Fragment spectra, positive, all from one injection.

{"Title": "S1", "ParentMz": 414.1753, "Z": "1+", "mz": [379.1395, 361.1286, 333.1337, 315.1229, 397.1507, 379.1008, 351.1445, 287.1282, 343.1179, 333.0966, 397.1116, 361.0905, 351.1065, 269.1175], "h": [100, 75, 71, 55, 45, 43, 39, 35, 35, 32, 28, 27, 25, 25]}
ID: C19H28NO9+; most likely C19H24O9 as [M+NH4]+. No structure assigned. Confidence 0.99. RT 3.8 min.
Fragment ions: 397.1507 C19H25O9+ (loss of NH3); 379.1395 C19H23O8+ (loss of H2O + NH3); 361.1286 C19H21O7+ (loss of 2 H2O + NH3); 351.1445 C18H23O7+ (loss of CH5NO2); 343.1179 C19H19O6+ (loss of H9NO3); 333.1337 C18H21O6+ (loss of CH7NO3); 315.1229 C18H19O5+ (loss of CH9NO4); 287.1282 C17H19O4+ (loss of C2H9NO5); 269.1175 C17H17O3+ (loss of C2H11NO6)

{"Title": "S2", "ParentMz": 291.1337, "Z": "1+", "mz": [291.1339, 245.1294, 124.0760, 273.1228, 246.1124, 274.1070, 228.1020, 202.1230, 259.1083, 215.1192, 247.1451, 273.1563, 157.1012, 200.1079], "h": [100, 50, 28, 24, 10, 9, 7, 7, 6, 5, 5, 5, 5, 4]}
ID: Composition C15H19N2O4+; not identified further. Confidence 1.00. RT 3.9 min.
Fragment ions: 291.1339 C15H19N2O4+ precursor; 259.1083 C14H15N2O3+ (loss of CH4O); 247.1451 C14H19N2O2+ (loss of CO2); 246.1124 C14H16NO3+ (loss of CH3NO); 245.1294 C14H17N2O2+ (loss of CH2O2); 228.1020 C14H14NO2+ (loss of CH5NO2); 215.1192 C13H15N2O+ (loss of C2H4O3); 202.1230 C13H16NO+ (loss of C2H3NO3); 200.1079 C13H14NO+ (loss of C2H5NO3); 157.1012 C12H13+ (loss of C3H6N2O4); 124.0760 C7H10NO+ (loss of C8H9NO3)

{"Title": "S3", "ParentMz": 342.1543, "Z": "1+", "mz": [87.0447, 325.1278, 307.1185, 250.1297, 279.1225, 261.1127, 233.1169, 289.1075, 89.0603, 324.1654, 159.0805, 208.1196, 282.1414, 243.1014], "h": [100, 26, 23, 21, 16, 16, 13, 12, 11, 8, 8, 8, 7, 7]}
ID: Composition C16H24NO7+; not identified further. Confidence 1.00. RT 4.0 min.
Fragment ions: 307.1185 C16H19O6+ (loss of H2O + NH3); 289.1075 C16H17O5+ (loss of 2 H2O + NH3); 261.1127 C15H17O4+ (loss of CH7NO3); 250.1297 C10H20NO6+ (loss of C6H4O); 243.1014 C15H15O3+ (loss of CH9NO4); 159.0805 C11H11O+ (loss of C5H13NO6); 89.0603 C4H9O2+; 87.0447 C4H7O2+

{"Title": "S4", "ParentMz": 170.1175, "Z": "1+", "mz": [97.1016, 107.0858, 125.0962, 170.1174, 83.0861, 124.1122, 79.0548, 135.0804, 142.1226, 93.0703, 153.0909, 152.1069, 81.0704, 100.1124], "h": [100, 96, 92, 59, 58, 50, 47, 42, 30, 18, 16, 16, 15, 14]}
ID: Composition C9H16NO2+; not identified further. Confidence 1.00. RT 4.0 min.
Chance of each structure for C9H17NO3 [M+H-H2O]+: 9-amino-9-oxononanoic acid, NC(=O)CCCCCCCC(=O)O (10%); something else (90%)
Fragment ions: 170.1174 C9H16NO2+ precursor; 153.0909 C9H13O2+ (loss of NH3); 152.1069 C9H14NO+ (loss of H2O); 142.1226 C8H16NO+ (loss of CO); 135.0804 C9H11O+ (loss of H2O + NH3); 125.0962 C8H13O+ (loss of CH3NO); 124.1122 C8H14N+ (loss of CH2O2); 107.0858 C8H11+ (loss of CH5NO2); 100.1124 C6H14N+ (loss of C3H2O2); 97.1016 C7H13+ (loss of C2H3NO2); 93.0703 C7H9+ (loss of C2H7NO2); 83.0861 C6H11+ (loss of C3H5NO2); 81.0704 C6H9+ (loss of C3H7NO2); 79.0548 C6H7+ (loss of C3H9NO2)

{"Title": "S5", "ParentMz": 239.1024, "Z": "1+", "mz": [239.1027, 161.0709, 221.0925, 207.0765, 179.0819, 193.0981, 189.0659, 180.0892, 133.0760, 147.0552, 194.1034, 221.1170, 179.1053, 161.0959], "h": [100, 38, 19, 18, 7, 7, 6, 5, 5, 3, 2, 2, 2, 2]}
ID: C11H15N2O4+; most likely C11H14N2O4 as [M+H]+. No structure assigned. Confidence 0.98. RT 4.2 min.
Chance of each structure for C11H14N2O4 [M+H]+: 3-[5-(3-methoxy-3-oxopropyl)pyrazin-2-yl]propanoic acid, COC(=O)CCc1cnc(CCC(=O)O)cn1 (17%); something else (83%)
Fragment ions: 239.1027 C11H15N2O4+ precursor; 221.0925 C11H13N2O3+ (loss of H2O); 207.0765 C10H11N2O3+ (loss of CH4O); 193.0981 C10H13N2O2+ (loss of CH2O2); 189.0659 C10H9N2O2+ (loss of CH6O2); 180.0892 C9H12N2O2+•; 179.0819 C9H11N2O2+ (loss of C2H4O2); 161.0709 C9H9N2O+ (loss of C2H6O3); 147.0552 C8H7N2O+ (loss of C3H8O3); 133.0760 C8H9N2+ (loss of C3H6O4)

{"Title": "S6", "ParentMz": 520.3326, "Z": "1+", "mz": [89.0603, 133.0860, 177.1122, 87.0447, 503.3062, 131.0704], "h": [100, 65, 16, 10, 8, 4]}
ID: [M+NH4]+, C22H46O12, OCCOCCOCCOCCOCCOCCOCCOCCOCCOCCOCCO, undecaethylene glycol [level 2]. Belongs to Organic oxygen compounds > Organooxygen compounds. RT 4.2 min.
Fragment ions: 177.1122 C8H17O4+ (*CCOCCOCCOCCO); 131.0704 C6H11O3+; 89.0603 C4H9O2+ (*CCOCCO); 87.0447 C4H7O2+

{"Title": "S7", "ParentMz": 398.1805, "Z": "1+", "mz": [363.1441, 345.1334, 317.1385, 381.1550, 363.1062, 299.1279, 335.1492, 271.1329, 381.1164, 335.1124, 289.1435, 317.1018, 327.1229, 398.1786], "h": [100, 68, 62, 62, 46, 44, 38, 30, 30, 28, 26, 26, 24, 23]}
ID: C19H28NO8+; most likely C19H24O8 as [M+NH4]+. No structure assigned. Confidence 0.99. RT 4.2 min.
Fragment ions: 398.1786 C19H28NO8+ precursor; 381.1550 C19H25O8+ (loss of NH3); 363.1441 C19H23O7+ (loss of H2O + NH3); 345.1334 C19H21O6+ (loss of 2 H2O + NH3); 335.1492 C18H23O6+ (loss of CH5NO2); 327.1229 C19H19O5+ (loss of H9NO3); 317.1385 C18H21O5+ (loss of CH7NO3); 299.1279 C18H19O4+ (loss of CH9NO4); 289.1435 C17H21O4+ (loss of C2H7NO4); 271.1329 C17H19O3+ (loss of C2H9NO5)

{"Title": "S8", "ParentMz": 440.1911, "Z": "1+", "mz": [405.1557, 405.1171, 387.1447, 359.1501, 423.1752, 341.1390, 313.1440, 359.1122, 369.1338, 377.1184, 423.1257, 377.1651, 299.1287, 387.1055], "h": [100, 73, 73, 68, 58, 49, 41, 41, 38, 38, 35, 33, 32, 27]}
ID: C21H30NO9+; most likely C21H26O9 as [M+NH4]+. No structure assigned. Confidence 0.94. RT 4.3 min.
Fragment ions: 405.1557 C21H25O8+ (loss of H2O + NH3); 387.1447 C21H23O7+ (loss of 2 H2O + NH3); 369.1338 C21H21O6+ (loss of H9NO3); 359.1501 C20H23O6+ (loss of CH7NO3); 341.1390 C20H21O5+ (loss of CH9NO4); 313.1440 C19H21O4+ (loss of C2H9NO5); 299.1287 C18H19O4+ (loss of C3H11NO5)

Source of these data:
Source given for the study: environmental samples
MS platform: Q Exactive
Preparation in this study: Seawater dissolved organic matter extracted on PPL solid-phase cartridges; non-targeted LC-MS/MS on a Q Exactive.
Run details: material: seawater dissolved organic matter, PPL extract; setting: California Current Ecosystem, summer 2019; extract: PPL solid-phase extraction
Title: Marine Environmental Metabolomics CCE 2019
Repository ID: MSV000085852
